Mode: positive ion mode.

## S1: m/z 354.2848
55.0550,1 / 57.0707,4 (C4H9+) / 59.0500,22 (C3H7O+) / 69.0704,3 / 71.0862,1 / 81.0704,1 / 83.0861,1 / 85.1016,1 / 87.0446,12 (C4H7O2+) / 89.0602,3 / 101.0966,3 / 103.0757,100 (C5H11O2+) / 104.0791,1 / 119.0704,4 / 163.1326,3 / 175.1325,7 (C9H19O3+ (C8H21NO3 lost)) / 269.3029,9 / 312.3299,5 / 325.1544,1 / 354.2841,3 (C17H40NO6+ (precursor))
Result: Likely formula C17H36O6 ([M+NH4]+, ion C17H40NO6+). Class: Organooxygen compounds. (p = 0.94). tR 7.4 min.
Chance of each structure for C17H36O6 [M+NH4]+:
  42% CCCCOCCOCCOCOCCOCCOCCCC
  58% something else

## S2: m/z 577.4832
55.0550,22 (C4H7+) / 57.0706,22 (C4H9+) / 67.0550,74 (C5H7+) / 69.0705,75 (C5H9+) / 71.0863,19 (C5H11+) / 79.0548,21 (C6H7+) / 81.0704,100 (C6H9+) / 83.0861,48 (C6H11+) / 92.0230,22 / 93.0703,40 (C7H9+) / 95.0859,90 (C7H11+) / 97.0653,10 (C6H9O+) / 97.1015,49 (C7H13+) / 103.0867,10 / 105.0701,11 (C8H9+) / 107.0856,32 (C8H11+) / 109.1015,51 (C8H13+) / 111.1171,23 (C8H15+) / 119.0855,24 (C9H11+) / 121.1013,45 (C9H13+) / 123.1171,24 (C9H15+) / 133.1013,21 (C10H13+) / 135.1170,18 (C10H15+) / 137.1326,10 (C10H17+) / 139.1119,24 (C9H15O+) / 147.1168,10 (C11H15+) / 149.1324,17 (C11H17+) / 161.1323,18 (C12H17+) / 203.1281,18 (C10H19O4+) / 245.2255,9 / 279.2318,33 (C18H31O2+) / 391.3557,27 / 435.3456,10 / 541.4586,27 / 559.4717,73 (C36H63O4+ (H2O lost)) / 577.4871,96 (C36H65O5+ (precursor))
Result: Composition C36H65O5+; not identified further. Class: Fatty Acyls. (p = 0.94). tR 7.5 min.

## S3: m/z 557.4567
55.0549,5 (C4H7+) / 57.0706,4 (C4H9+) / 59.0612,6 / 61.9400,4 / 67.0549,16 (C5H7+) / 69.0705,6 (C5H9+) / 81.0705,24 (C6H9+) / 83.0860,6 (C6H11+) / 86.0972,6 / 91.0546,7 (C7H7+) / 92.0198,8 / 92.0249,4 / 93.0703,7 (C7H9+) / 95.0858,22 (C7H11+) / 97.1016,6 (C7H13+) / 105.0704,5 (C8H9+) / 107.0855,5 (C8H11+) / 109.1014,6 (C8H13+) / 119.0853,9 (C9H11+) / 121.1013,5 (C9H13+) / 122.8373,3 / 131.0855,7 (C10H11+) / 187.1485,6 (C14H19+) / 256.2636,6 / 284.2932,8 / 445.3305,6 / 539.4432,5 / 557.4608,100 (C36H61O4+ (precursor))
Result: Precursor ion composition C36H61O4+; no structure assigned. tR 7.4 min.

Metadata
Source: Homo sapiens
Acquired on: Q-Exactive MS
Study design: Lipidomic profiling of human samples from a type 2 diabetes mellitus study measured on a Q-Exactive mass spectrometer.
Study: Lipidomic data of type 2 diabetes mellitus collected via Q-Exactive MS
